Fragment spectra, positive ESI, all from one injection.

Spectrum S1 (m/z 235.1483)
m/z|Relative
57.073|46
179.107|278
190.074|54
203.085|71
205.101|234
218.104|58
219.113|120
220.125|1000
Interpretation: Composition C18H19+; not identified further. Possibly formed in the source. tR 1.8 min.
Peak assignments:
  205.101 C16H13+ (C2H6 lost)
  220.125 C17H16+•

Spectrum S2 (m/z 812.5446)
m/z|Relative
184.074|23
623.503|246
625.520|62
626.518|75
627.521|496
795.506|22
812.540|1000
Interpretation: Composition C44H79NO10P+; not identified further. Class: Glycerophospholipids. tR 5.4 min.
Peak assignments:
  184.074 C5H15NO4P+
  625.520 C41H69O4+
  812.540 precursor

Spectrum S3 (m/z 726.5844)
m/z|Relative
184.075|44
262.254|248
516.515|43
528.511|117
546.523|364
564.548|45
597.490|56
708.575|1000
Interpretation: Composition C42H80NO8+; not identified further. Class: Sphingolipids. tR 5.1 min.
Peak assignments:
  184.075 C12H10NO+
  262.254 C18H32N+
  516.515 C35H66NO+
  528.511 C36H66NO+
  546.523 C36H68NO2+
  564.548 C40H70N+
  597.490 C39H65O4+
  708.575 C42H78NO7+ (H2O lost)

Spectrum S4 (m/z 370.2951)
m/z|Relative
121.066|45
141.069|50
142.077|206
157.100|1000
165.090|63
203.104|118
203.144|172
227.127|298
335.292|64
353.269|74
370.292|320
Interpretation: Best ion formula, uncertain: C21H40NO4+. tR 1.6 min.
Peak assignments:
  142.077 C11H10+•
  157.100 C12H13+
  165.090 C10H13O2+
  203.144 C14H19O+
  227.127 C12H19O4+
  353.269 C21H37O4+ (NH3 lost)
  370.292 precursor

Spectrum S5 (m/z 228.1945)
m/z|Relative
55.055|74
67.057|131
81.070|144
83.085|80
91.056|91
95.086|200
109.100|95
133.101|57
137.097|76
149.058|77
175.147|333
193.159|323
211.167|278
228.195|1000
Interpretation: Composition C13H26NO2+; not identified further. Class: Fatty Acyls. tR 3.1 min.
Peak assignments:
  81.070 C6H9+
  83.085 C6H11+
  95.086 C7H11+
  133.101 C10H13+ (C3H13NO2 lost)
  175.147 C13H19+ (2 H2O + NH3 lost)
  193.159 C13H21O+ (H2O + NH3 lost)
  228.195 precursor

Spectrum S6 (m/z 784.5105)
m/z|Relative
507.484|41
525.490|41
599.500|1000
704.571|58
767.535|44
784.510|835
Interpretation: phosphatidylserine; PS 36:4; C42H74NO10P; [M+H]+. tR 5.0 min.
Peak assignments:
  599.500 C39H67O4+
  784.510 precursor

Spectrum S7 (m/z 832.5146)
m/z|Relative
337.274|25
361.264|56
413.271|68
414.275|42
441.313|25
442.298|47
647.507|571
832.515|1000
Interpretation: Fragments are those of a phosphatidylserine. Mass fits PS 40:8, C46H74NO10P, as [M+H]+. Only the total of carbons and double bonds is known. tR 5.0 min.
Peak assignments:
  337.274 C21H37O3+
  414.275 C22H41NO4P+
  832.515 precursor

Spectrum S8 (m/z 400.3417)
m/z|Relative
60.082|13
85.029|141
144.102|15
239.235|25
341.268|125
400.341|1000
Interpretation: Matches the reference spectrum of CAR 16:0: C23H46NO4, ion [M]+. The spectrum gives chain length, not branching or attachment site. Compound class: acylcarnitine. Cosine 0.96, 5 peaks. tR 1.7 min.
Peak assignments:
  144.102 C7H14NO2+
  239.235 C16H31O+
  341.268 C20H37O4+ (C3H9N lost)
  400.341 precursor

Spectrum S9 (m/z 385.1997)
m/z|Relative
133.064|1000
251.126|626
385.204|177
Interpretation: Composition C23H29O5+; not identified further. tR 0.9 min.
Peak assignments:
  133.064 C9H9O+
  251.126 C14H19O4+
  385.204 precursor

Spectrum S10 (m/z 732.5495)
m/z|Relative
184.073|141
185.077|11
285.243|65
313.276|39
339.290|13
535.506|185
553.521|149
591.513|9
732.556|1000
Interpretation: Level 3: PC 32:1 | C40H78NO8P | [M+H]+. tR 5.7 min.
Peak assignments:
  184.073 C5H15NO4P+
  285.243 C17H33O3+
  313.276 C22H35N+•
  339.290 C21H39O3+
  535.506 C35H67O3+
  732.556 precursor

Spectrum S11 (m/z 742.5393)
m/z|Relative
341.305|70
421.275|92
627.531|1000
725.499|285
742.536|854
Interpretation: Composition C41H77NO8P+; not identified further. Class: Glycerophospholipids. tR 4.4 min.
Peak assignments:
  341.305 C21H41O3+
  742.536 precursor

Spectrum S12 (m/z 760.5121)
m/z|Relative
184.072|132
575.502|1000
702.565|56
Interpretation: Lipid PS 34:2 (C40H74NO10P, [M+H]+); chains and positions are not fixed. tR 5.4 min.
Peak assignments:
  184.072 C5H15NO4P+
  575.502 C37H67O4+

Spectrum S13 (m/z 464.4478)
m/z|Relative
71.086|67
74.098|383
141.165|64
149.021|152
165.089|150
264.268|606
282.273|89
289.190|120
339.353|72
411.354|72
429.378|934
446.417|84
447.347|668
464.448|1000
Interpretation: ceramide; Cer 18:1;O2/12:0; C30H59NO3; [M+H-H2O]+. Double-bond positions are not determined. tR 5.6 min.
Peak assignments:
  71.086 C5H11+
  264.268 C18H34N+
  464.448 precursor

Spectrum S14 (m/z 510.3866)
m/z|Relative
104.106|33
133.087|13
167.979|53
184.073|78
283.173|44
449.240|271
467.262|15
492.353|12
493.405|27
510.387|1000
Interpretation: Not annotated. tR 2.9 min.

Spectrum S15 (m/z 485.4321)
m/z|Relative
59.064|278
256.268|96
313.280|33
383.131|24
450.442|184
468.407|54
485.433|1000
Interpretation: No confident match or formula. tR 5.8 min.

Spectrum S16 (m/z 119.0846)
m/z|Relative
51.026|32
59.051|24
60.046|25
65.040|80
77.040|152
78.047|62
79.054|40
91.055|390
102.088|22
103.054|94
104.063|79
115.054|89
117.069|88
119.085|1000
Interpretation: Composition C9H11+; not identified further. Class: Benzene and substituted derivatives. tR 0.7 min.
Peak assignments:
  78.047 C6H6+•
  79.054 C6H7+ (C3H4 lost)
  91.055 C7H7+ (C2H4 lost)
  103.054 C8H7+ (CH4 lost)
  119.085 precursor

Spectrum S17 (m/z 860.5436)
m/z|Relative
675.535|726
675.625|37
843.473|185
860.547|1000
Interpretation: Fragments are those of a phosphatidylserine. Mass fits PS 42:8, C48H78NO10P, as [M+H]+. tR 5.6 min.

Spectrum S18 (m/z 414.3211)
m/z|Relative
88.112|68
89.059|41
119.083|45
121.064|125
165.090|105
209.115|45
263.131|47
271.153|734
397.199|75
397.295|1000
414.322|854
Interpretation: Likely formula C23H40O5 ([M+NH4]+, ion C23H44NO5+). tR 1.6 min.
Peak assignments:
  121.064 C8H9O+
  165.090 C10H13O2+
  271.153 C14H23O5+
  397.295 C23H41O5+ (NH3 lost)
  414.322 precursor
Chance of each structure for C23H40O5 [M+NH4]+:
  CCCCCCC(C)(C)c1ccc(OCCOCCOCCOCCO)cc1 0.31
  nonoxynol 4, CCCCCCCCCc1ccc(OCCOCCOCCOCCO)cc1 0.18
  CC(C)CCCCCCc1ccc(OCCOCCOCCOCCO)cc1 0.05
  CCCCCC(C)(CC)c1ccc(OCCOCCOCCOCCO)cc1 0.03
  other 0.43

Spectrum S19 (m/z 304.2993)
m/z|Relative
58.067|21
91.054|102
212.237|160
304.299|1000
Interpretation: Benzododecinium, CCCCCCCCCCCC[N+](C)(C)Cc1ccccc1 or a close isomer (C21H38N, [M]+). Class: Benzene and substituted derivatives. tR 1.1 min.
Peak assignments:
  91.054 C7H7+
  212.237 C14H30N+ (C7H8 lost)
  304.299 precursor
Chance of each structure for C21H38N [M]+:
  Benzododecinium, CCCCCCCCCCCC[N+](C)(C)Cc1ccccc1 0.95
  other 0.05

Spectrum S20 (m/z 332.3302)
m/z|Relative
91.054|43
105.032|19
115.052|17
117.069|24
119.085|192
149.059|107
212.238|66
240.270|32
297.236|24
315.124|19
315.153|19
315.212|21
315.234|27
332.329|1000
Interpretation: Composition C23H42N+; not identified further. tR 1.4 min.
Peak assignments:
  91.054 C7H7+
  117.069 C9H9+
  119.085 C9H11+
  212.238 C14H30N+
  240.270 C16H34N+ (C7H8 lost)
  332.329 precursor

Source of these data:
This injection: run type: pooled QC
Dataset: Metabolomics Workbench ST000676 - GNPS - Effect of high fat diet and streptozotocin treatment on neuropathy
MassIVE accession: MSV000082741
